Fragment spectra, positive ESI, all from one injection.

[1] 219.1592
VERY STRONG: 57.0708 [C4H9+] | STRONG: 127.1120 [C8H15O+ (C3H8O3 lost)] | MEDIUM: 67.0551 [C5H7+] / 89.0604 [C4H9O2+] / 109.1016 [C8H13+] / 145.1225 [C8H17O2+ (C3H6O2 lost)] / 201.1488 [C11H21O3+ (H2O lost)] | WEAK: 57.0345 [C3H5O+]
Result: Lipid MG 8:0 (C11H22O4, [M+H]+), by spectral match. Retention time: 13.4 min.

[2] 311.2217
VERY STRONG: 81.0706 [C6H9+] / 95.0861 [C7H11+] / 107.0860 [C8H11+] / 109.1017 [C8H13+] / 123.0809 [C8H11O+] / 125.0964 [C8H13O+] / 275.2016 [C18H27O2+ (2 H2O lost)] | STRONG: 67.0551 [C5H7+] / 83.0862 [C6H11+] / 93.0704 [C7H9+] / 97.0653 [C6H9O+] / 97.1019 [C7H13+] / 99.0810 [C6H11O+] / 111.0810 [C7H11O+] / 113.0601 [C6H9O2+] / 119.0859 [C9H11+] / 121.1016 [C9H13+] / 133.1014 [C10H13+] / 137.0966 [C9H13O+] / 147.1170 [C11H15+] / 159.1171 [C12H15+] / 293.2115 [C18H29O3+ (H2O lost)]
Result: Ion formula C18H31O4+; adduct and structure open. (p = 1.00). Retention time: 13.4 min.

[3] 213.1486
VERY STRONG: 111.0809 [C7H11O+] | STRONG: 107.0860 [C8H11+] / 109.1017 [C8H13+] / 121.1016 [C9H13+ (C3H8O3 lost)] / 125.0965 [C8H13O+ (C4H8O2 lost)] / 149.1328 [C11H17+ (CH2O2 + H2O lost)] / 155.0705 [C8H11O3+ (C4H10 lost)] / 167.1434 [C11H19O+ (CH2O2 lost)] / 177.1278 [C12H17O+ (2 H2O lost)] / 195.1384 [C12H19O2+ (H2O lost)] | MEDIUM: 81.0706 [C6H9+] / 93.0705 [C7H9+] / 95.0861 [C7H11+] / 97.0655 [C6H9O+] / 109.0654 [C7H9O+] / 135.1172 [C10H15+ (C2H6O3 lost)] / 137.0964 [C9H13O+ (C3H8O2 lost)] / 139.0757 [C8H11O2+ (C4H10O lost)] / 153.0914 [C9H13O2+ (C3H8O lost)] / 153.1278 [C10H17O+ (C2H4O2 lost)] / 159.1171 [C12H15+ (3 H2O lost)] / 167.1070 [C10H15O2+ (C2H6O lost)]
Result: Ion formula C12H21O3+; adduct and structure open. (p = 1.00). Retention time: 13.4 min.

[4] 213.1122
VERY STRONG: 111.0809 [C7H11O+] / 195.1385 | STRONG: 107.0860 [C8H11+] / 109.1017 [C8H13+] / 121.1015 [C9H13+ (C2H4O4 lost)] / 125.0964 [C8H13O+ (C3H4O3 lost)] / 137.0964 [C9H13O+ (C2H4O3 lost)] / 149.1328 / 153.0913 [C9H13O2+ (C2H4O2 lost)] / 153.1277 / 155.0705 [C8H11O3+ (C3H6O lost)] / 167.1433 / 177.1278 | MEDIUM: 93.0704 [C7H9+] / 95.0860 [C7H11+] / 97.0654 [C6H9O+] / 109.0654 [C7H9O+] / 123.0809 [C8H11O+ (C3H6O3 lost)] / 135.1170 [C10H15+ (CH2O4 lost)] / 139.0757 [C8H11O2+ (C3H6O2 lost)] / 167.1070 [C10H15O2+ (CH2O2 lost)] / 195.1019 [C11H15O3+ (H2O lost)]
Result: Ion formula C11H17O4+; adduct and structure open. (p = 0.99). Retention time: 13.4 min.

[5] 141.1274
VERY STRONG: 71.0499 [C4H7O+ (C5H10 lost)] / 71.0863 [C5H11+ (C4H6O lost)] / 81.0706 [C6H9+ (C3H8O lost)] / 95.0861 [C7H11+ (C2H6O lost)] / 99.0810 [C6H11O+ (C3H6 lost)] / 141.1276 [precursor] | STRONG: 67.0551 [C5H7+ (C4H10O lost)] / 83.0861 [C6H11+ (C3H6O lost)] / 123.0808 / 123.1172 [C9H15+ (H2O lost)] | MEDIUM: 55.0552 [C4H7+ (C5H10O lost)] / 57.0345 [C3H5O+ (C6H12 lost)] / 57.0707 [C4H9+ (C5H8O lost)] / 79.0548 [C6H7+ (C3H10O lost)] / 81.0342 / 83.0498 [C5H7O+ (C4H10 lost)] / 85.0290 / 85.0654 [C5H9O+ (C4H8 lost)] / 95.0496 / 97.0655 [C6H9O+ (C3H8 lost)] / 99.0448 / 99.0560
Result: C9H17O+; most likely C9H16O as [M+H]+. No structure assigned. (p = 0.95). Retention time: 13.4 min.

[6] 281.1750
VERY STRONG: 123.0808 [C8H11O+] | MEDIUM: 81.0706 [C6H9+] / 95.0862 [C7H11+] / 101.0602 [C5H9O2+] / 107.0861 [C8H11+] / 109.1017 [C8H13+] / 121.1016 [C9H13+] / 205.1226 [C13H17O2+ (C3H8O2 lost)] / 245.1541 [C16H21O2+ (2 H2O lost)] / 263.1646 [C16H23O3+ (H2O lost)] | WEAK: 67.0552 [C5H7+] / 83.0862 / 93.0704 / 97.0653 [C6H9O+] / 111.0813 [C7H11O+] / 123.1167 [C9H15+] / 125.0605 [C7H9O2+] / 133.1016 / 165.0911 / 223.1336 / 235.1694 / 281.1750 [precursor]
Result: Ion formula C16H25O4+; adduct and structure open. (p = 1.00). Retention time: 13.4 min.

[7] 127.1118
VERY STRONG: 109.1016 [C8H13+ (H2O lost)] | STRONG: 67.0551 [C5H7+ (C3H8O lost)] / 69.0707 [C5H9+ (C3H6O lost)] / 81.0706 [C6H9+ (C2H6O lost)] | MEDIUM: 57.0708 [C4H9+ (C4H6O lost)] / 71.0499 [C4H7O+ (C4H8 lost)] / 79.0549 [C6H7+ (C2H8O lost)] / 85.0655 [C5H9O+ (C3H6 lost)] / 109.0650 / 127.1121 [precursor] | WEAK: 55.0553 / 57.0344 [C3H5O+ (C5H10 lost)] / 81.0346 / 83.0501 / 99.0813 [C6H11O+ (C2H4 lost)] / 109.0288
Result: Ion formula C8H15O+; adduct and structure open. Possibly formed in the source. (p = 1.00). Retention time: 13.4 min.

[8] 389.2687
VERY STRONG: 243.1381 [C16H19O2+] / 307.2424 [C23H31+ (CH6O4 lost)] / 335.2373 [C24H31O+ (3 H2O lost)] / 353.2477 [C24H33O2+ (2 H2O lost)] | STRONG: 197.1328 [C15H17+] / 199.1484 [C15H19+] / 213.1641 [C16H21+] / 227.1433 [C16H19O+] / 245.1538 [C16H21O2+] / 271.1697 [C18H23O2+] / 317.2267 [C24H29+ (H8O4 lost)] / 371.2585 [C24H35O3+ (H2O lost)] | MEDIUM: 95.0860 [C7H11+] / 107.0859 [C8H11+] / 109.1016 [C8H13+] / 145.1013 [C11H13+] / 147.1170 [C11H15+] / 211.1484 [C16H19+] / 225.1637 [C17H21+] / 235.1484 / 253.1587 / 325.2531 [C23H33O+ (CH2O2 + H2O lost)]
Result: Ion formula C24H37O4+; adduct and structure open. Class: Steroids and steroid derivatives. (p = 1.00). Retention time: 13.4 min.

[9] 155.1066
VERY STRONG: 95.0860 [C7H11+ (C2H4O2 lost)] / 97.0653 [C6H9O+ (C3H6O lost)] / 109.1015 [C8H13+ (CH2O2 lost)] / 137.0962 [C9H13O+ (H2O lost)] | STRONG: 67.0550 [C5H7+ (C4H8O2 lost)] / 155.1067 [precursor] | MEDIUM: 81.0705 [C6H9+ (C3H6O2 lost)] / 93.0704 [C7H9+ (C2H6O2 lost)] / 95.0497 [C6H7O+ (C3H8O lost)] / 109.0648 [C7H9O+ (C2H6O lost)] / 111.0807 [C7H11O+ (C2H4O lost)] | WEAK: 55.0551 / 69.0705 / 71.0498 [C4H7O+ (C5H8O lost)] / 99.0446 [C5H7O2+ (C4H8 lost)] / 110.1049 / 119.0858 [C9H11+ (2 H2O lost)]
Result: C9H15O2+; most likely C9H14O2 as [M+H]+. No structure assigned. (p = 0.87). Retention time: 13.5 min.

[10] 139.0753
VERY STRONG: 139.0756 [precursor] | MEDIUM: 93.0705 [C7H9+ (CH2O2 lost)] / 95.0497 [C6H7O+ (C2H4O lost)] / 97.0654 [C6H9O+ (C2H2O lost)] / 121.1015 | WEAK: 55.0552 [C4H7+ (C4H4O2 lost)] / 67.0550 [C5H7+ (C3H4O2 lost)] / 69.0342 [C4H5O+ (C4H6O lost)] / 69.0706 [C5H9+ (C3H2O2 lost)] / 79.0550 [C6H7+ (C2H4O2 lost)] / 81.0706 [C6H9+ (C2H2O2 lost)] / 83.0498 [C5H7O+ (C3H4O lost)] / 83.0860 [C6H11+ (C2O2 lost)] / 91.0548 [C7H7+ (CH4O2 lost)] / 95.0862 [C7H11+ (CO2 lost)] / 97.1018 / 111.0445 [C6H7O2+ (C2H4 lost)] / 111.0807 [C7H11O+ (CO lost)] / 121.0288 / 121.0398 / 121.0651 [C8H9O+ (H2O lost)]
Result: Ion formula C8H11O2+; adduct and structure open. Possibly formed in the source. (p = 1.00). Retention time: 13.5 min.

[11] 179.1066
VERY STRONG: 179.1070 [precursor] | STRONG: 137.0963 [C9H13O+ (C2H2O lost)] / 161.0961 [C11H13O+ (H2O lost)] | MEDIUM: 57.0708 [C4H9+] / 59.0500 [C3H7O+] / 95.0861 [C7H11+ (C4H4O2 lost)] / 105.0702 [C8H9+ (C3H6O2 lost)] / 119.0859 [C9H11+ (C2H4O2 lost)] / 121.0650 [C8H9O+ (C3H6O lost)] / 121.1016 [C9H13+ (C2H2O2 lost)] / 133.0652 [C9H9O+ (C2H6O lost)] / 133.1013 [C10H13+ (CH2O2 lost)] / 137.0601 [C8H9O2+ (C3H6 lost)] / 161.1326 | WEAK: 81.0706 [C6H9+ (C5H6O2 lost)] / 91.0551 [C7H7+ (C4H8O2 lost)] / 107.0860 [C8H11+ (C3H4O2 lost)] / 123.0442 [C7H7O2+ (C4H8 lost)] / 123.0808 [C8H11O+ (C3H4O lost)] / 136.0885 / 152.1072 / 161.0593
Result: Ion formula C11H15O2+; adduct and structure open. (p = 1.00). Retention time: 13.5 min.

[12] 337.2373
VERY STRONG: 69.0707 [C5H9+] / 81.0706 [C6H9+] / 93.0705 [C7H9+] / 95.0861 [C7H11+] / 107.0860 [C8H11+] / 109.1017 [C8H13+] / 121.1016 [C9H13+] / 123.1172 [C9H15+] / 149.1328 [C11H17+] | STRONG: 83.0862 [C6H11+] / 95.0499 [C6H7O+] / 105.0704 [C8H9+] / 111.0810 [C7H11O+] / 123.0807 [C8H11O+] / 125.0964 [C8H13O+] / 135.0808 [C9H11O+] / 135.1171 [C10H15+] / 151.0755 [C9H11O2+] / 153.0914 [C9H13O2+] / 191.1796 [C14H23+] / 209.1904 [C14H25O+] / 319.1909
Result: Ion formula C20H33O4+; adduct and structure open. (p = 1.00). Retention time: 13.5 min.

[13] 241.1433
VERY STRONG: 109.1016 [C8H13+] / 121.1015 [C9H13+] / 123.0808 [C8H11O+] | STRONG: 67.0551 [C5H7+] / 81.0706 [C6H9+] / 93.0705 [C7H9+] / 95.0861 [C7H11+] / 107.0860 [C8H11+] / 111.0808 [C7H11O+] / 115.0393 [C5H7O3+] / 135.1173 [C10H15+] / 137.0963 [C9H13O+] / 163.1119 [C11H15O+ (C2H6O3 lost)] / 183.1022 [C10H15O3+ (C3H6O lost)] | MEDIUM: 69.0706 [C5H9+] / 113.0600 [C6H9O2+] / 123.1174 [C9H15+] / 153.1275 [C10H17O+ (C3H4O3 lost)] / 159.1169 [C12H15+ (CH6O4 lost)] / 177.1281 [C12H17O+ (CH2O2 + H2O lost)] / 195.1385 [C12H19O2+ (CH2O2 lost)] / 223.1695
Result: Ion formula C13H21O4+; adduct and structure open. (p = 0.99). Retention time: 13.5 min.

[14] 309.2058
VERY STRONG: 123.0808 [C8H11O+] | STRONG: 81.0705 [C6H9+] / 85.0655 [C5H9O+] / 95.0861 [C7H11+] / 121.1015 [C9H13+] / 131.0858 [C10H11+] / 137.0965 [C9H13O+] / 251.1280 [C14H19O4+ (C4H10 lost)] / 273.1851 [C18H25O2+ (2 H2O lost)] / 291.1961 [C18H27O3+ (H2O lost)] | MEDIUM: 93.0705 [C7H9+] / 97.0653 [C6H9O+] / 99.0809 [C6H11O+] / 107.0861 [C8H11+] / 109.1014 [C8H13+] / 113.0601 [C6H9O2+] / 119.0859 [C9H11+] / 145.1013 [C11H13+] / 149.0963 [C10H13O+] / 163.1119 [C11H15O+] / 209.1170 [C12H17O3+] / 255.1748 [C18H23O+ (3 H2O lost)]
Result: Ion formula C18H29O4+; adduct and structure open. (p = 1.00). Retention time: 13.5 min.

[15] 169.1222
VERY STRONG: 81.0705 [C6H9+ (C4H8O2 lost)] / 95.0861 [C7H11+ (C3H6O2 lost)] / 107.0859 [C8H11+ (C2H6O2 lost)] / 109.0652 [C7H9O+ (C3H8O lost)] / 123.1171 [C9H15+ (CH2O2 lost)] / 141.1276 [C9H17O+ (CO lost)] | STRONG: 71.0499 [C4H7O+ (C6H10O lost)] / 71.0863 [C5H11+ (C5H6O2 lost)] / 93.0704 [C7H9+ (C3H8O2 lost)] / 99.0810 [C6H11O+ (C4H6O lost)] / 109.1016 [C8H13+ (C2H4O2 lost)] / 111.0445 [C6H7O2+ (C4H10 lost)] / 113.0600 [C6H9O2+ (C4H8 lost)] / 123.0809 [C8H11O+ (C2H6O lost)] / 133.1013 [C10H13+ (2 H2O lost)] / 151.1119 [C10H15O+ (H2O lost)] | MEDIUM: 67.0552 [C5H7+] / 69.0707 [C5H9+] / 111.0807 [C7H11O+ (C3H6O lost)] / 125.0600 [C7H9O2+ (C3H8 lost)] / 151.0757 / 169.1222 [precursor]
Result: Ion formula C10H17O2+; adduct and structure open. (p = 1.00). Retention time: 13.5 min.

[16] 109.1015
VERY STRONG: 67.0551 [C5H7+ (C3H6 lost)] / 109.1017 [precursor] | STRONG: 81.0342 / 81.0706 [C6H9+ (C2H4 lost)] | MEDIUM: 55.0551 [C4H7+ (C4H6 lost)] / 79.0549 [C6H7+ (C2H6 lost)] / 91.0549 / 94.0421 | WEAK: 53.0397 [C4H5+ (C4H8 lost)]
Result: Ion formula C8H13+; adduct and structure open. (p = 1.00). Retention time: 13.5 min.

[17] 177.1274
VERY STRONG: 159.1172 [C12H15+ (H2O lost)] / 177.1278 [precursor] | STRONG: 59.0501 [C3H7O+] / 119.0858 [C9H11+ (C3H6O lost)] / 121.1016 [C9H13+ (C3H4O lost)] / 131.0861 [C10H11+ (C2H6O lost)] / 135.1172 [C10H15+ (C2H2O lost)] / 145.0286 | MEDIUM: 91.0550 [C7H7+ (C5H10O lost)] / 93.0704 [C7H9+ (C5H8O lost)] / 95.0861 [C7H11+ (C5H6O lost)] / 105.0706 [C8H9+ (C4H8O lost)] / 107.0862 [C8H11+ (C4H6O lost)] / 117.0702 [C9H9+ (C3H8O lost)] / 144.0936 / 149.0237 / 149.0601 / 149.1326 [C11H17+ (CO lost)] / 159.0808 | WEAK: 81.0708 / 135.0806 / 149.0963 [C10H13O+ (C2H4 lost)]
Result: Ion formula C12H17O+; adduct and structure open. (p = 1.00). Retention time: 13.5 min.

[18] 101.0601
VERY STRONG: 55.0552 [C4H7+ (CH2O2 lost)] / 83.0498 [C5H7O+ (H2O lost)] | STRONG: 59.0501 [C3H7O+ (C2H2O lost)] / 101.0603 [precursor] | MEDIUM: 59.0613
Result: Ion formula C5H9O2+; adduct and structure open. Class: Lactones. (p = 1.00). Retention time: 13.5 min.

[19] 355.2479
VERY STRONG: 81.0706 [C6H9+] / 95.0862 [C7H11+] / 111.0810 [C7H11O+] / 159.1172 [C12H15+] / 213.1644 | STRONG: 93.0706 [C7H9+] / 105.0704 [C8H9+] / 107.0861 [C8H11+] / 109.1017 [C8H13+] / 119.0859 [C9H11+] / 121.1016 [C9H13+] / 123.0809 [C8H11O+] / 123.1172 [C9H15+] / 133.1016 [C10H13+] / 135.1172 [C10H15+] / 145.1015 [C11H13+] / 147.1171 [C11H15+] / 161.1328 [C12H17+] / 199.1488 / 241.1952 [C18H25+] / 319.2356 / 337.2541
Result: Tentative composition C20H35O5+. (p = 0.80). Retention time: 13.5 min.

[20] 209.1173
VERY STRONG: 107.0860 [C8H11+] / 109.0653 [C7H9O+] / 131.0859 [C10H11+ (C2H6O3 lost)] / 149.0965 [C10H13O+ (C2H4O2 lost)] / 181.1062 / 191.1069 [C12H15O2+ (H2O lost)] / 191.1436 / 209.1182 [precursor] | STRONG: 81.0706 [C6H9+] / 93.0704 [C7H9+] / 95.0862 [C7H11+] / 109.1018 [C8H13+] / 121.0650 [C8H9O+ (C4H8O2 lost)] / 121.1015 [C9H13+ (C3H4O3 lost)] / 123.0808 [C8H11O+ (C4H6O2 lost)] / 135.0808 [C9H11O+ (C3H6O2 lost)] / 135.1171 [C10H15+ (C2H2O3 lost)] / 145.1015 [C11H13+ (CH2O2 + H2O lost)] / 149.1326 / 163.1122 [C11H15O+ (CH2O2 lost)] / 173.1326 / 180.1027
Result: Ion formula C12H17O3+; adduct and structure open. (p = 0.99). Retention time: 13.5 min.

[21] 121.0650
VERY STRONG: 93.0705 [C7H9+ (CO lost)] / 121.0654 [precursor] | STRONG: 91.0549 [C7H7+ (CH2O lost)] / 95.0499 [C6H7O+ (C2H2 lost)] / 105.0705 | MEDIUM: 79.0549 [C6H7+ (C2H2O lost)] / 103.0547 [C8H7+ (H2O lost)] / 105.0455 / 119.0862 | WEAK: 53.0395 [C4H5+ (C4H4O lost)] / 77.0395 [C6H5+ (C2H4O lost)] / 84.9607
Result: Ion formula C8H9O+; adduct and structure open. (p = 1.00). Retention time: 13.5 min.

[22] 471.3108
VERY STRONG: 95.0861 [C7H11+] / 107.0861 [C8H11+] / 109.1014 [C8H13+] / 119.0860 [C9H11+] / 121.1018 [C9H13+] / 133.1013 [C10H13+] / 137.0965 [C9H13O+] / 147.1173 [C11H15+] / 159.1174 [C12H15+] / 161.1328 [C12H17+] / 163.1484 [C12H19+] / 173.1331 [C13H17+] / 175.1485 [C13H19+] / 187.1487 [C14H19+] | STRONG: 81.0707 [C6H9+] / 135.1170 [C10H15+] / 145.1017 [C11H13+] / 149.1333 [C11H17+] / 189.1646 [C14H21+] / 191.1434 [C13H19O+] / 201.1643 [C15H21+] / 407.2946 [C28H39O2+ (CH2O2 + H2O lost)]
Result: C29H43O5+; most likely C29H42O5 as [M+H]+. No structure assigned. (p = 0.83). Retention time: 13.5 min.

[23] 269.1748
VERY STRONG: 113.0600 [C6H9O2+] / 123.0808 [C8H11O+] | STRONG: 69.0706 [C5H9+] / 81.0705 [C6H9+] / 95.0861 [C7H11+] / 97.0652 [C6H9O+] / 99.0810 [C6H11O+] / 107.0861 [C8H11+] / 109.1016 [C8H13+] / 121.1015 [C9H13+] / 123.1171 [C9H15+] / 137.0964 [C9H13O+] / 147.1170 [C11H15+] / 149.0963 [C10H13O+] / 233.1540 [C15H21O2+ (2 H2O lost)] | MEDIUM: 109.0653 [C7H9O+] / 111.0809 [C7H11O+] / 125.0962 [C8H13O+] / 135.1170 [C10H15+] / 151.1116 [C10H15O+] / 163.1116 [C11H15O+] / 191.1070 [C12H15O2+ (C3H10O2 lost)]
Result: Ion formula C15H25O4+; adduct and structure open. (p = 1.00). Retention time: 13.6 min.

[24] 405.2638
VERY STRONG: 351.2325 [C24H31O2+ (3 H2O lost)] / 369.2430 [C24H33O3+ (2 H2O lost)] | STRONG: 243.1384 [C16H19O2+] / 323.2378 [C23H31O+ (CH6O4 lost)] / 333.2219 [C24H29O+ (H8O4 lost)] | MEDIUM: 95.0861 [C7H11+] / 137.0462 / 159.1172 [C12H15+] / 197.1334 [C15H17+] / 209.1333 [C16H17+] / 223.1483 / 227.1433 [C16H19O+] / 229.1595 [C16H21O+] / 269.1550 / 281.1901 / 293.1898 [C21H25O+] / 305.2268 [C23H29+] / 341.2480 [C23H33O2+ (CH2O2 + H2O lost)] / 387.2531 [C24H35O4+ (H2O lost)] | WEAK: 123.0809 [C8H11O+] / 145.1013 [C11H13+] / 199.1490 [C15H19+]
Result: C24H37O5+; most likely C24H36O5 as [M+H]+. No structure assigned. (p = 0.83). Retention time: 13.6 min.
Chance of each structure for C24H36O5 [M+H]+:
12alpha-hydroxy-3,7-diketocholanic acid, CC(CCC(=O)O)C1CCC2C3C(=O)CC4CC(=O)CCC4(C)C3CC(O)C12C (0.15)
3alpha,12alpha-Dihydroxy-6-oxo-5beta-chol-7-en-24-oic Acid, CC(CCC(=O)O)C1CCC2C3=CC(=O)C4CC(O)CCC4(C)C3CC(O)C21C (0.09)
6,7-diketolithocholic acid, CC(CCC(=O)O)C1CCC2C3C(=O)C(=O)C4CC(O)CCC4(C)C3CCC12C (0.04)
3alpha-Hydroxy-1,7-dioxo-5beta-cholan-24-oic Acid, CC(CCC(=O)O)C1CCC2C3C(=O)CC4CC(O)CC(=O)C4(C)C3CCC12C (0.04)
2beta,3beta-Dihydroxy-6-oxo-5alpha-chol-7-en-24-oic acid, CC(CCC(=O)O)C1CCC2C3=CC(=O)C4CC(O)C(O)CC4(C)C3CCC21C (0.03)
not listed (0.65)

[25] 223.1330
VERY STRONG: 81.0343 [C5H5O+] / 81.0706 [C6H9+] / 95.0861 [C7H11+] / 123.0808 [C8H11O+] / 149.0236 / 163.1121 [C11H15O+ (C2H4O2 lost)] | STRONG: 67.0550 [C5H7+] / 93.0706 [C7H9+] / 107.0861 [C8H11+] / 109.1016 [C8H13+] / 119.0856 [C9H11+] / 121.1016 [C9H13+] / 135.0809 [C9H11O+ (C4H8O2 lost)] / 135.1169 [C10H15+ (C3H4O3 lost)] / 145.1015 [C11H13+ (C2H6O3 lost)] / 159.1175 [C12H15+ (CH2O2 + H2O lost)] / 163.1480 / 165.0914 [C10H13O2+ (C3H6O lost)] / 167.0705 [C9H11O3+ (C4H8 lost)] / 177.1274 [C12H17O+ (CH2O2 lost)] / 205.1226 [C13H17O2+ (H2O lost)] / 205.1596
Result: Ion formula C13H19O3+; adduct and structure open. (p = 0.99). Retention time: 13.6 min.

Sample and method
Species: Mus musculus
Mass spectrometer: Q-Exactive
Study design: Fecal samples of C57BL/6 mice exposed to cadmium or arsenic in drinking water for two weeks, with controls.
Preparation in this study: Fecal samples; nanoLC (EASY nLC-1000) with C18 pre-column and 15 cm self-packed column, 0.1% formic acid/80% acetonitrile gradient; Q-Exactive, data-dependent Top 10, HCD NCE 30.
Time: 2 weeks exposure
Material: feces
Strain: C57BL/6
Medium: drinking water
Method: nanoLC Q-Exactive positive DDA
Title: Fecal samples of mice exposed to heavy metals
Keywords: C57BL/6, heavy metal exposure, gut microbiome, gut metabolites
